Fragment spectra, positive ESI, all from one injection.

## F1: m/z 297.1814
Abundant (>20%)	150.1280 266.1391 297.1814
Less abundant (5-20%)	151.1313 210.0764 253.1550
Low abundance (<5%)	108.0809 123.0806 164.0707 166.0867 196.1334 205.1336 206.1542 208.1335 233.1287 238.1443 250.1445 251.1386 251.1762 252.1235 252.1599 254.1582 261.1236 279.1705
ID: Ion formula C15H25N2O4+; adduct and structure open. Likely class: Carboxylic acids and derivatives. RT = 4.5 min.
Peak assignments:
  297.1814: C15H25N2O4+ precursor
  266.1391: C14H20NO4+ (CH5N lost)
  253.1550: C13H21N2O3+ (C2H4O lost)
  238.1443: C13H20NO3+ (C2H5NO lost)
  210.0764: C10H12NO4+ (C5H13N lost)
  150.1280: C10H16N+

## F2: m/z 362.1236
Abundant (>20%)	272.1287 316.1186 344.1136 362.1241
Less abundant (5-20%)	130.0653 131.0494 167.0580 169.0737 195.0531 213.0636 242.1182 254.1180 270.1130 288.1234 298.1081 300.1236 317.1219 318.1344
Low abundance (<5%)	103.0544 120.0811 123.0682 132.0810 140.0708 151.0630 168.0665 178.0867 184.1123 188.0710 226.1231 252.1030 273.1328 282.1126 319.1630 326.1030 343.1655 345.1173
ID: Likely formula C18H19NO7 ([M+H]+, ion C18H20NO7+). RT = 4.5 min.
Peak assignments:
  362.1241: C18H20NO7+ precursor
  344.1136: C18H18NO6+ (H2O lost)
  318.1344: C17H20NO5+ (CO2 lost)
  316.1186: C17H18NO5+ (CH2O2 lost)
  300.1236: C17H18NO4+ (CH2O3 lost)
  298.1081: C17H16NO4+ (CH2O2 + H2O lost)
  288.1234: C16H18NO4+ (C2H2O3 lost)
  272.1287: C16H18NO3+ (C2H2O4 lost)
  270.1130: C16H16NO3+ (C2H4O4 lost)
  254.1180: C16H16NO2+
  242.1182: C15H16NO2+
  188.0710: C11H10NO2+
  167.0580: C8H9NO3+•
  131.0494: C9H7O+
  130.0653: C9H8N+

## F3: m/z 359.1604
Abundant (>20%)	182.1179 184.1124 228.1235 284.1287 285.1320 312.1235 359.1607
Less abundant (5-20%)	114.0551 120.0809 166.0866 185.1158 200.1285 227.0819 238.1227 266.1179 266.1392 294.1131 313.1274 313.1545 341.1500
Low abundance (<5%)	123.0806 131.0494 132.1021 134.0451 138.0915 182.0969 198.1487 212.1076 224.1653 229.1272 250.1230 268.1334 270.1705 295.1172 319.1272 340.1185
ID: Ion formula C19H23N2O5+; adduct and structure open. RT = 4.5 min.
Peak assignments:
  359.1607: C19H23N2O5+ precursor
  341.1500: C19H21N2O4+ (H2O lost)
  313.1545: C18H21N2O3+ (CH2O2 lost)
  312.1235: C18H18NO4+ (CH5NO lost)
  294.1131: C18H16NO3+ (CH7NO2 lost)
  284.1287: C17H18NO3+ (C2H5NO2 lost)
  268.1334: C17H18NO2+ (C2H5NO3 lost)
  266.1392: C14H20NO4+ (C5H3NO lost)
  266.1179: C17H16NO2+ (C2H7NO3 lost)
  238.1227: C16H16NO+
  228.1235: C11H18NO4+
  227.0819: C13H11N2O2+
  200.1285: C10H18NO3+
  184.1124: C13H14N+
  182.1179: C10H16NO2+
  166.0866: C9H12NO2+
  138.0915: C8H12NO+
  114.0551: C5H8NO2+

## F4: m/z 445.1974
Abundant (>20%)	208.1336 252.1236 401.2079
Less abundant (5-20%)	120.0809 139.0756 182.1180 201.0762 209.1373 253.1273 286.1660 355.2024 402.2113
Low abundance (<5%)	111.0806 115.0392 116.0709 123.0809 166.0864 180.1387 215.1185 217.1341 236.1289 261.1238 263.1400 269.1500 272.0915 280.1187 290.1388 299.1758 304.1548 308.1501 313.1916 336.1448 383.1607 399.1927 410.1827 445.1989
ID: Ion formula C23H29N2O7+; adduct and structure open. Likely class: Carboxylic acids and derivatives. RT = 4.5 min.
Peak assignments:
  445.1989: C23H29N2O7+ precursor
  401.2079: C22H29N2O5+ (CO2 lost)
  399.1927: C22H27N2O5+ (CH2O2 lost)
  355.2024: C21H27N2O3+ (C2H2O4 lost)
  286.1660: C14H24NO5+
  263.1400: C14H19N2O3+
  252.1236: C13H18NO4+
  208.1336: C12H18NO2+
  201.0762: C9H13O5+
  182.1180: C10H16NO2+
  139.0756: C8H11O2+

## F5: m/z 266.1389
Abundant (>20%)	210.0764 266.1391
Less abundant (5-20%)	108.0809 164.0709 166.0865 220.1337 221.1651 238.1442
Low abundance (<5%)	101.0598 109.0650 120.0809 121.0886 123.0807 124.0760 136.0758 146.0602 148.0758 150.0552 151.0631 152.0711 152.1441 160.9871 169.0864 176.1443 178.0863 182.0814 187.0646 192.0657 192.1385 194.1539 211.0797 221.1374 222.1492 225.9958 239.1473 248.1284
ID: Ion formula C14H20NO4+; adduct and structure open. RT = 4.6 min.
Peak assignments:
  266.1391: C14H20NO4+ precursor
  248.1284: C14H18NO3+ (H2O lost)
  238.1442: C13H20NO3+ (CO lost)
  220.1337: C13H18NO2+ (CH2O2 lost)
  210.0764: C10H12NO4+ (C4H8 lost)
  182.0814: C9H12NO3+ (C5H8O lost)
  166.0865: C9H12NO2+
  164.0709: C9H10NO2+
  152.0711: C8H10NO2+
  148.0758: C9H10NO+
  123.0807: C8H11O+
  108.0809: C7H10N+

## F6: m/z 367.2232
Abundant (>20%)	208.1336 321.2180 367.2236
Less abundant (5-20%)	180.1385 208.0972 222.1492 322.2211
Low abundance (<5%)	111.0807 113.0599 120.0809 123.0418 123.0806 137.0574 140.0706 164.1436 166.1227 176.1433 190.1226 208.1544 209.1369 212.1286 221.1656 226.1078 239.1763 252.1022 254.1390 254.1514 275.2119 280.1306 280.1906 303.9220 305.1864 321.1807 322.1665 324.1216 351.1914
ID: Ion formula C19H31N2O5+; adduct and structure open. Likely class: Carboxylic acids and derivatives. RT = 4.6 min.
Peak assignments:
  367.2236: C19H31N2O5+ precursor
  321.2180: C18H29N2O3+ (CH2O2 lost)
  222.1492: C13H20NO2+
  208.1336: C12H18NO2+
  208.0972: C11H14NO3+
  180.1385: C11H18NO+

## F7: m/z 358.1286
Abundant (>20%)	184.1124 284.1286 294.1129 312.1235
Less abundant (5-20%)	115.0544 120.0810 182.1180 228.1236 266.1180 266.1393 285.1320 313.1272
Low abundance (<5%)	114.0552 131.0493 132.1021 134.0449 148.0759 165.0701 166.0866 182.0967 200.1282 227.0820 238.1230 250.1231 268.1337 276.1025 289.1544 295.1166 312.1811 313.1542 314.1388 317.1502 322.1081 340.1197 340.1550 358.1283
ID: Likely formula C19H19NO6 ([M+H]+, ion C19H20NO6+). RT = 4.5 min.
Peak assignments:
  358.1283: C19H20NO6+ precursor
  322.1081: C19H16NO4+ (2 H2O lost)
  312.1235: C18H18NO4+ (CH2O2 lost)
  294.1129: C18H16NO3+ (CH2O2 + H2O lost)
  284.1286: C17H18NO3+ (C2H2O3 lost)
  266.1180: C17H16NO2+ (C2H4O4 lost)
  238.1230: C16H16NO+
  184.1124: C13H14N+
  166.0866: C9H12NO2+
  115.0544: C9H7+

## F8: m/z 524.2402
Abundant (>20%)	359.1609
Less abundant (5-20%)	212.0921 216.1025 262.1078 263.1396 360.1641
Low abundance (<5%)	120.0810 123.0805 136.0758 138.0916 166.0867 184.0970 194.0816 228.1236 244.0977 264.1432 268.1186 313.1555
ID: Likely formula C28H33N3O7 ([M+H]+, ion C28H34N3O7+). Likely class: Carboxylic acids and derivatives. RT = 4.6 min.
Peak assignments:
  359.1609: C19H23N2O5+
  263.1396: C14H19N2O3+
  262.1078: C14H16NO4+
  216.1025: C13H14NO2+
  212.0921: C10H14NO4+
  166.0867: C9H12NO2+
  138.0916: C8H12NO+

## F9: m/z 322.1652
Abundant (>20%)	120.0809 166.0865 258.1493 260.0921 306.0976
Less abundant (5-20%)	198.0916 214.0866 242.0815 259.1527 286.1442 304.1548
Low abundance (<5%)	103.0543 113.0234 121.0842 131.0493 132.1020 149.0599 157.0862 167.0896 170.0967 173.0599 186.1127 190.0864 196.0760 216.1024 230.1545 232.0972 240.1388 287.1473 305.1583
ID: Likely formula C17H23NO5 ([M+H]+, ion C17H24NO5+). Likely class: Carboxylic acids and derivatives. RT = 4.4 min.
Peak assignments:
  304.1548: C17H22NO4+ (H2O lost)
  286.1442: C17H20NO3+ (2 H2O lost)
  260.0921: C14H14NO4+ (C3H10O lost)
  258.1493: C16H20NO2+ (CH2O2 + H2O lost)
  242.0815: C14H12NO3+ (C3H12O2 lost)
  166.0865: C9H12NO2+

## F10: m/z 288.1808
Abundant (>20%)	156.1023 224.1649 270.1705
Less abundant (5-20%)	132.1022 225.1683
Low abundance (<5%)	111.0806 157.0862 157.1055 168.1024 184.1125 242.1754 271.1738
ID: Likely formula C14H25NO5 ([M+H]+, ion C14H26NO5+). Likely class: Carboxylic acids and derivatives. RT = 4.6 min.
Peak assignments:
  270.1705: C14H24NO4+ (H2O lost)
  224.1649: C13H22NO2+ (CH2O2 + H2O lost)
  156.1023: C8H14NO2+
  132.1022: C6H14NO2+

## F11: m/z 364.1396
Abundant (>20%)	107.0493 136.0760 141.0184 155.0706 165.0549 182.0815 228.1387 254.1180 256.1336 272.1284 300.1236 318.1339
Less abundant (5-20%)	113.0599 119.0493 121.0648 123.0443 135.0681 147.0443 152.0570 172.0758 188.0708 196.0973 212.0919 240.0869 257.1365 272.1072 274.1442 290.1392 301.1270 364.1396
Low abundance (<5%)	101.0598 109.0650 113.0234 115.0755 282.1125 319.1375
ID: Ion formula C18H22NO7+; adduct and structure open. Likely class: Carboxylic acids and derivatives. RT = 4.4 min.
Peak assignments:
  364.1396: C18H22NO7+ precursor
  318.1339: C17H20NO5+ (CH2O2 lost)
  300.1236: C17H18NO4+ (CH2O2 + H2O lost)
  290.1392: C16H20NO4+ (C2H2O3 lost)
  282.1125: C17H16NO3+ (CH6O4 lost)
  274.1442: C16H20NO3+ (C2H2O4 lost)
  272.1284: C16H18NO3+ (C2H4O4 lost)
  256.1336: C16H18NO2+
  254.1180: C16H16NO2+
  240.0869: C11H14NO5+
  228.1387: C15H18NO+
  212.0919: C10H14NO4+
  196.0973: C10H14NO3+
  188.0708: C11H10NO2+
  182.0815: C9H12NO3+
  172.0758: C11H10NO+
  165.0549: C9H9O3+
  155.0706: C8H11O3+
  147.0443: C9H7O2+
  141.0184: C6H5O4+
  136.0760: C8H10NO+
  135.0681: C8H9NO+•
  123.0443: C7H7O2+
  121.0648: C8H9O+
  119.0493: C8H7O+
  115.0755: C6H11O2+
  113.0599: C6H9O2+
  113.0234: C5H5O3+
  109.0650: C7H9O+
  107.0493: C7H7O+
  101.0598: C5H9O2+

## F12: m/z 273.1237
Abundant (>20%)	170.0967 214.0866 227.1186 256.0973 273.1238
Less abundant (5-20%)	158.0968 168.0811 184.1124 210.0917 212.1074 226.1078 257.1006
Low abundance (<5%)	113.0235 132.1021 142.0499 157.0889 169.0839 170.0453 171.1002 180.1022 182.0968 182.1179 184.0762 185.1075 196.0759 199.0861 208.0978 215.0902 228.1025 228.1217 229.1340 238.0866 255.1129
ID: Likely formula C15H16N2O3 ([M+H]+, ion C15H17N2O3+). RT = 4.4 min.
Peak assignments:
  273.1238: C15H17N2O3+ precursor
  256.0973: C15H14NO3+ (NH3 lost)
  229.1340: C14H17N2O+ (CO2 lost)
  227.1186: C14H15N2O+ (CH2O2 lost)
  214.0866: C13H12NO2+ (C2H5NO lost)
  212.1074: C14H14NO+ (CH3NO2 lost)
  210.0917: C14H12NO+ (CH5NO2 lost)
  184.1124: C13H14N+ (C2H3NO3 lost)
  170.0967: C12H12N+
  168.0811: C12H10N+
  158.0968: C11H12N+

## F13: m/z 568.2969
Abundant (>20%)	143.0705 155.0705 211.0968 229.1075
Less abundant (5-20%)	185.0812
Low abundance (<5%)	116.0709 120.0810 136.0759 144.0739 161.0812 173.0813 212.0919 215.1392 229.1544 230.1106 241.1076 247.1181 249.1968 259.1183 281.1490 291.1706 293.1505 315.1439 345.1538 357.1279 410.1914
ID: Likely formula C25H42O13 ([M+NH4]+, ion C25H46NO13+). RT = 4.4 min.
Peak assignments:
  259.1183: C12H19O6+
  229.1075: C11H17O5+
  211.0968: C11H15O4+
  185.0812: C9H13O4+
  173.0813: C8H13O4+
  161.0812: C7H13O4+
  155.0705: C8H11O3+
  143.0705: C7H11O3+

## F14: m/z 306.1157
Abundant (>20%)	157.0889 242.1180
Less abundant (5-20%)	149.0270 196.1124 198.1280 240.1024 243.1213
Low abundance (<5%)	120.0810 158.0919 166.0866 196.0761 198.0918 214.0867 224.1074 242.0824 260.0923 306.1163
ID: Formula only (level 4): C16H19NO3S, [M+H]+. RT = 4.5 min.
Peak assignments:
  306.1163: C16H20NO3S+ precursor
  242.1180: C15H16NO2+ (CH4OS lost)
  240.1024: C15H14NO2+ (CH6OS lost)
  198.1280: C14H16N+
  196.1124: C14H14N+
  157.0889: C11H11N+•
  149.0270: C5H9O3S+

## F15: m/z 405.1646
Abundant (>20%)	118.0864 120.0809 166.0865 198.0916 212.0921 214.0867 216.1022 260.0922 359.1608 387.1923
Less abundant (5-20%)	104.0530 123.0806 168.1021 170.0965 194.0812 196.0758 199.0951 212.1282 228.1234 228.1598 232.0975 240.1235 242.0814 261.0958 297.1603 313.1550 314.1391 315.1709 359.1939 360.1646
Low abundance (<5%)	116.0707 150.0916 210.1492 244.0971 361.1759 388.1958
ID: Likely formula C20H24N2O7 ([M+H]+, ion C20H25N2O7+). Likely class: Carboxylic acids and derivatives. RT = 4.4 min.
Peak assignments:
  361.1759: C19H25N2O5+ (CO2 lost)
  359.1608: C19H23N2O5+ (CH2O2 lost)
  315.1709: C18H23N2O3+ (C2H2O4 lost)
  314.1391: C18H20NO4+ (C2H5NO3 lost)
  313.1550: C18H21N2O3+ (C2H4O4 lost)
  297.1603: C18H21N2O2+
  260.0922: C14H14NO4+
  244.0971: C14H14NO3+
  242.0814: C14H12NO3+
  240.1235: C12H18NO4+
  232.0975: C13H14NO3+
  228.1234: C11H18NO4+
  216.1022: C13H14NO2+
  214.0867: C13H12NO2+
  212.1282: C11H18NO3+
  212.0921: C10H14NO4+
  210.1492: C12H20NO2+
  198.0916: C13H12NO+
  196.0758: C13H10NO+
  194.0812: C10H12NO3+
  170.0965: C12H12N+
  168.1021: C9H14NO2+
  166.0865: C9H12NO2+
  150.0916: C9H12NO+
  123.0806: C8H11O+
  118.0864: C5H12NO2+

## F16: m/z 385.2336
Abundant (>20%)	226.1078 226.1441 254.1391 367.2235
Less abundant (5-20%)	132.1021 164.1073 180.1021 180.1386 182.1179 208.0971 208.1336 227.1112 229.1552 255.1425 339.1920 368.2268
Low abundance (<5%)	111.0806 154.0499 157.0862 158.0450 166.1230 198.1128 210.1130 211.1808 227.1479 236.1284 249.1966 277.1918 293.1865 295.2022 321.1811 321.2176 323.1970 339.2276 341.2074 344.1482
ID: Likely formula C19H32N2O6 ([M+H]+, ion C19H33N2O6+). Likely class: Carboxylic acids and derivatives. RT = 4.5 min.
Peak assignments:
  367.2235: C19H31N2O5+ (H2O lost)
  339.1920: C17H27N2O5+ (C2H6O lost)
  254.1391: C13H20NO4+
  229.1552: C11H21N2O3+
  226.1441: C12H20NO3+
  226.1078: C11H16NO4+
  210.1130: C11H16NO3+
  208.1336: C12H18NO2+
  208.0971: C11H14NO3+
  182.1179: C10H16NO2+
  180.1386: C11H18NO+
  180.1021: C10H14NO2+
  164.1073: C10H14NO+
  132.1021: C6H14NO2+

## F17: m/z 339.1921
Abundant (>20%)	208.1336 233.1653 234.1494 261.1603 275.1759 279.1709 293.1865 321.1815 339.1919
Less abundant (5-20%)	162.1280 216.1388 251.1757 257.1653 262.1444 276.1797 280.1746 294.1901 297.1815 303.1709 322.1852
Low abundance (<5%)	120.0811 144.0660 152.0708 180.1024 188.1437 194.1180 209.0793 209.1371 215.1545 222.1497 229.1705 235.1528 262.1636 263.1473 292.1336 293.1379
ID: Ion formula C17H27N2O5+; adduct and structure open. Likely class: Carboxylic acids and derivatives. RT = 4.5 min.
Peak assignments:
  339.1919: C17H27N2O5+ precursor
  321.1815: C17H25N2O4+ (H2O lost)
  303.1709: C17H23N2O3+ (2 H2O lost)
  297.1815: C15H25N2O4+ (C2H2O lost)
  293.1865: C16H25N2O3+ (CH2O2 lost)
  279.1709: C15H23N2O3+ (C2H4O2 lost)
  275.1759: C16H23N2O2+ (CH2O2 + H2O lost)
  262.1444: C15H20NO3+ (C2H7NO2 lost)
  261.1603: C15H21N2O2+ (C2H6O3 lost)
  257.1653: C16H21N2O+ (CH6O4 lost)
  251.1757: C14H23N2O2+ (C3H4O3 lost)
  234.1494: C14H20NO2+
  233.1653: C14H21N2O+
  229.1705: C15H21N2+
  216.1388: C14H18NO+
  208.1336: C12H18NO2+
  188.1437: C13H18N+
  162.1280: C11H16N+

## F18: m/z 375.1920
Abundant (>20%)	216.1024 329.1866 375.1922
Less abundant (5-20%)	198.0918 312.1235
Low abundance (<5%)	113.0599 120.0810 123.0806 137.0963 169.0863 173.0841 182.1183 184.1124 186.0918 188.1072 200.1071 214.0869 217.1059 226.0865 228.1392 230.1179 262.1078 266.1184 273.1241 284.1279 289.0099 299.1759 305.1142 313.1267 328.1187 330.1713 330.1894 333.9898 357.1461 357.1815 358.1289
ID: Likely formula C20H26N2O5 ([M+H]+, ion C20H27N2O5+). RT = 4.6 min.
Peak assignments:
  375.1922: C20H27N2O5+ precursor
  329.1866: C19H25N2O3+ (CH2O2 lost)
  312.1235: C18H18NO4+ (C2H9NO lost)
  299.1759: C18H23N2O2+ (C2H4O3 lost)
  266.1184: C17H16NO2+
  228.1392: C15H18NO+
  226.0865: C14H12NO2+
  216.1024: C13H14NO2+
  214.0869: C13H12NO2+
  198.0918: C13H12NO+
  188.1072: C12H14NO+
  186.0918: C12H12NO+
  123.0806: C8H11O+
  113.0599: C6H9O2+

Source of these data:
Source: Bacillus sp. YR335
Instrument: Q Exactive
Preparation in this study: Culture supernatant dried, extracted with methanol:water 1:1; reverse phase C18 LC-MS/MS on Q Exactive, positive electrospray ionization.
Material: culture supernatant
Method: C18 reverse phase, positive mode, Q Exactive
Extract: methanol-water (1:1)
Medium: R2A
Strain: Bacillus sp. YR335
Title: Populus trees 153 microbial isolates
Keywords: Populus tree, Plant-microbiome
Accession: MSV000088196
